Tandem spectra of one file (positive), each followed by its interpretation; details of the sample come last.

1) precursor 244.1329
# ≤ 10 %
203.126	198.127 [C14H16N+]	146.060 [C9H8NO+]	217.142	176.070 [C10H10NO2+]	134.060 [C8H8NO+]	130.065 [C9H8N+]	174.128 [C12H16N+]
# > 10 %
216.138 [C14H18NO+]	69.071 [C5H9+]	244.133 [precursor]	202.122 [C13H16NO+]	148.076 [C9H10NO+]	160.075 [C10H10NO+]	188.071 [C11H10NO2+]
Identity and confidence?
Composition C15H18NO2+; not identified further. Elutes at 12.1 min.

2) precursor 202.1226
# ≤ 10 %
161.107	156.102	169.977	162.055	132.045	144.080	102.092
# > 10 %
162.128	202.123 [precursor]	69.071 [C5H9+]
Identity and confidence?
Tentative composition C13H16NO+. Elutes at 12.4 min.

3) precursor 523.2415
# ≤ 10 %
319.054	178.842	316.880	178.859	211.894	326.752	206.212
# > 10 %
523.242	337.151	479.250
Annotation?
Unknown. Elutes at 12.5 min.

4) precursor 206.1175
# ≤ 10 %
106.074	189.111	146.096 [C10H12N+]
# > 10 %
122.097 [C8H12N+]	105.070 [C8H9+]	188.107 [C12H14NO+]	164.107 [C10H14NO+]	165.111	123.100
Identity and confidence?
Composition C12H16NO2+; not identified further. Elutes at 12.4 min.

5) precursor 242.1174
# ≤ 10 %
214.122 [C14H16NO+]	132.044 [C8H6NO+]	200.995	58.891	81.954	111.033	201.073	200.974	180.985
# > 10 %
202.122	242.117 [precursor]	69.071 [C5H9+]	146.060 [C9H8NO+]	200.107 [C13H14NO+]	134.060 [C8H8NO+]
Which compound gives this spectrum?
Tentative composition C15H16NO2+. Elutes at 12.3 min.

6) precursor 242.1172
# ≤ 10 %
214.122 [C14H16NO+]	134.060 [C8H8NO+]	174.128	196.112	158.060	192.090
# > 10 %
202.122	242.117 [precursor]	69.070 [C5H9+]	146.059 [C9H8NO+]	200.106 [C13H14NO+]
Annotation?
Tentative composition C15H16NO2+. Elutes at 12.1 min.

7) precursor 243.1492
# ≤ 10 %
148.076 [C9H10NO+]	134.060 [C8H8NO+]	188.070	203.126	160.076 [C10H10NO+]	200.107 [C13H14NO+]	174.128 [C12H16N+]	132.045
# > 10 %
202.123 [C13H16NO+]	216.138 [C14H18NO+]	69.071 [C5H9+]	243.149 [precursor]	146.060 [C9H8NO+]
Best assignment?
Composition C15H19N2O+; not identified further. Elutes at 12.4 min.

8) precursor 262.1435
# ≤ 10 %
262.144 [precursor]	163.131	217.142	160.075	198.127 [C14H16N+]	245.137
# > 10 %
162.128 [C11H16N+]	216.138 [C14H18NO+]	244.133 [C15H18NO2+]	148.076	69.071	106.065 [C7H8N+]	101.024 [C4H5O3+]	94.066
Which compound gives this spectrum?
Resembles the [M+H]+ spectrum of 3-[N-(4-methylphenyl)carbamoyl]propanoic acid (Cc1ccc(NC(=O)CCC(=O)O)cc1, m/z 208.0968); the precursor differs by +C4H6. That gives C15H19NO3 ([M+H]+). The link is tentative. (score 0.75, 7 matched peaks). Elutes at 12.1 min.

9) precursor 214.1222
# ≤ 10 %
158.060 [C10H8NO+]	173.079	86.060 [C4H8NO+]	198.114	147.063	88.076
# > 10 %
146.060 [C9H8NO+]	214.122 [precursor]	69.071 [C5H9+]	118.065 [C8H8N+]
What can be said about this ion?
Composition C14H16NO+; not identified further. Elutes at 12.0 min.

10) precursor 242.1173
# ≤ 10 %
200.107 [C13H14NO+]	214.122 [C14H16NO+]	134.060	132.046	159.968
# > 10 %
202.122	242.117 [precursor]	69.071 [C5H9+]	146.060 [C9H8NO+]
Annotation?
Tentative composition C15H16NO2+. Elutes at 12.5 min.

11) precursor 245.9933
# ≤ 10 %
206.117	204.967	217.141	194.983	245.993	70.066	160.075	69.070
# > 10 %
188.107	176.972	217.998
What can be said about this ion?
Not annotated. Elutes at 12.3 min.

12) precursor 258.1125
# ≤ 10 %
230.117 [C14H16NO2+]	69.071 [C5H9+]	130.086	216.137	144.044
# > 10 %
212.107 [C14H14NO+]	258.113 [precursor]	213.110
Annotation?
Composition C15H16NO3+; not identified further. Elutes at 12.3 min.
Candidates for C15H15NO3 [M+H]+, with the chance of each: CC1(C)CCn2cc(C(=O)C(=O)O)c3cccc1c32 4%; tolmetin, Cc1ccc(C(=O)c2ccc(CC(=O)O)n2C)cc1 4%; CC1(C)CCc2cccc3c(C(=O)C(=O)O)cn1c23 4%; other 88%

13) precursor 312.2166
# ≤ 10 %
95.086 [C7H11+]	130.066 [C9H8N+]	154.009	59.011	56.977
# > 10 %
225.184 [C14H25O2+]	294.207 [C17H28NO3+]	312.218 [precursor]
Annotation?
Composition C17H30NO4+; not identified further. Elutes at 12.4 min.

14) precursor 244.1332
# ≤ 10 %
198.128 [C14H16N+]	217.141	146.060 [C9H8NO+]	134.060 [C8H8NO+]	174.127 [C12H16N+]	130.065 [C9H8N+]	176.070 [C10H10NO2+]	70.074
# > 10 %
216.138 [C14H18NO+]	244.133 [precursor]	69.071 [C5H9+]	202.122 [C13H16NO+]	148.076 [C9H10NO+]	160.075 [C10H10NO+]	203.126	188.071 [C11H10NO2+]
Best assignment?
Composition C15H18NO2+; not identified further. Elutes at 12.2 min.

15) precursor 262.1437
# ≤ 10 %
262.144 [precursor]	217.142	160.076 [C10H10NO+]	163.132	198.127 [C14H16N+]	245.137
# > 10 %
162.128 [C11H16N+]	216.138 [C14H18NO+]	244.133 [C15H18NO2+]	69.071 [C5H9+]	148.076 [C9H10NO+]	101.024 [C4H5O3+]	106.065 [C7H8N+]	94.065 [C6H8N+]
What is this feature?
Likely formula C15H19NO3 ([M+H]+, ion C15H20NO3+). Likely class: Benzene and substituted derivatives. Elutes at 12.3 min.
Candidates for C15H19NO3 [M+H]+, with the chance of each: 4-(4-cyclopentylanilino)-4-oxobutanoic acid, O=C(O)CCC(=O)Nc1ccc(C2CCCC2)cc1 30%; other 70%

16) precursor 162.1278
# ≤ 10 %
122.060	94.065 [C6H8N+]	120.081 [C8H10N+]	140.030	122.071	121.065	146.097	118.065	99.997	134.890
# > 10 %
162.127 [precursor]	105.070 [C8H9+]	122.096 [C8H12N+]	106.065 [C7H8N+]	69.071 [C5H9+]
What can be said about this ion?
Composition C11H16N+; not identified further. Elutes at 12.1 min.

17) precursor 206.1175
# ≤ 10 %
106.073	189.111	146.097
# > 10 %
188.107 [C12H14NO+]	122.097 [C8H12N+]	164.107 [C10H14NO+]	105.070 [C8H9+]	165.111	123.100
Identity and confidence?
Likely formula C12H15NO2 ([M+H]+, ion C12H16NO2+). Elutes at 12.2 min.

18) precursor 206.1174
# ≤ 10 %
123.100	106.073	189.110
# > 10 %
188.107 [C12H14NO+]	122.096 [C8H12N+]	105.070 [C8H9+]	164.107 [C10H14NO+]	165.110
Identity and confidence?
Likely formula C12H15NO2 ([M+H]+, ion C12H16NO2+). Elutes at 12.1 min.

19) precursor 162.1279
# ≤ 10 %
120.081 [C8H10N+]	122.060	94.066 [C6H8N+]	118.065 [C8H8N+]	146.097 [C10H12N+]	140.030	66.984
# > 10 %
162.128 [precursor]	122.097 [C8H12N+]	105.070 [C8H9+]	106.065 [C7H8N+]	69.071 [C5H9+]
Identity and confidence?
Composition C11H16N+; not identified further. Elutes at 12.5 min.

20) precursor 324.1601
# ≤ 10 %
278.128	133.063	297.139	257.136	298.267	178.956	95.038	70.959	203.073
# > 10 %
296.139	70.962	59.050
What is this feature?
Unknown. Elutes at 12.2 min.

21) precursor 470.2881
# ≤ 10 %
198.128 [C14H16N+]	57.034 [C3H5O+]	71.023	69.071 [C5H9+]	83.086 [C6H11+]	97.102	97.060	71.020	71.086	155.010	111.117	57.071
# > 10 %
329.268 [C19H37O4+]	75.045 [C3H7O2+]	330.272
What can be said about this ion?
Composition C21H45NO8P+; not identified further. Likely class: Glycerophospholipids. Elutes at 12.4 min.

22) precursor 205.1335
# ≤ 10 %
165.110	123.100	146.096
# > 10 %
164.107 [C10H14NO+]	122.097 [C8H12N+]	105.070 [C8H9+]	188.107 [C12H14NO+]
What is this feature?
Composition C12H17N2O+; not identified further. Elutes at 12.2 min.

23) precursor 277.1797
# ≤ 10 %
236.939	235.169 [C15H23O2+]	109.101 [C8H13+]	135.117 [C10H15+]	236.171	109.065 [C7H9O+]	111.080 [C7H11O+]	81.071 [C6H9+]	260.172	93.070 [C7H9+]
# > 10 %
259.169 [C17H23O2+]	277.180 [precursor]	167.107 [C10H15O2+]	149.096 [C10H13O+]	107.086 [C8H11+]	121.101 [C9H13+]	151.112 [C10H15O+]	241.159 [C17H21O+]	163.111 [C11H15O+]	162.128	161.096 [C11H13O+]	127.075 [C7H11O2+]
What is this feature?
Composition C17H25O3+; not identified further. Elutes at 12.3 min.

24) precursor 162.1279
# ≤ 10 %
122.060	120.081 [C8H10N+]	94.065 [C6H8N+]	122.071	56.927	134.051
# > 10 %
162.128 [precursor]	105.070 [C8H9+]	122.096 [C8H12N+]	106.065 [C7H8N+]	69.071 [C5H9+]
Identity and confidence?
Composition C11H16N+; not identified further. Elutes at 12.3 min.

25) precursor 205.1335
# ≤ 10 %
165.110	123.100	146.096
# > 10 %
164.107 [C10H14NO+]	122.097 [C8H12N+]	105.070 [C8H9+]	188.107 [C12H14NO+]
Identity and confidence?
Composition C12H17N2O+; not identified further. Elutes at 12.4 min.

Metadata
Listed for the study as a whole: Maribacter ulvicola strain DSM 15366, Algoriphagus sp. PR1, Zobellia uliginosa, Labrenzia sp. 011
Sample: medium: marine broth; extract: SPE with methanol steps (20, 50, 100%)
Study: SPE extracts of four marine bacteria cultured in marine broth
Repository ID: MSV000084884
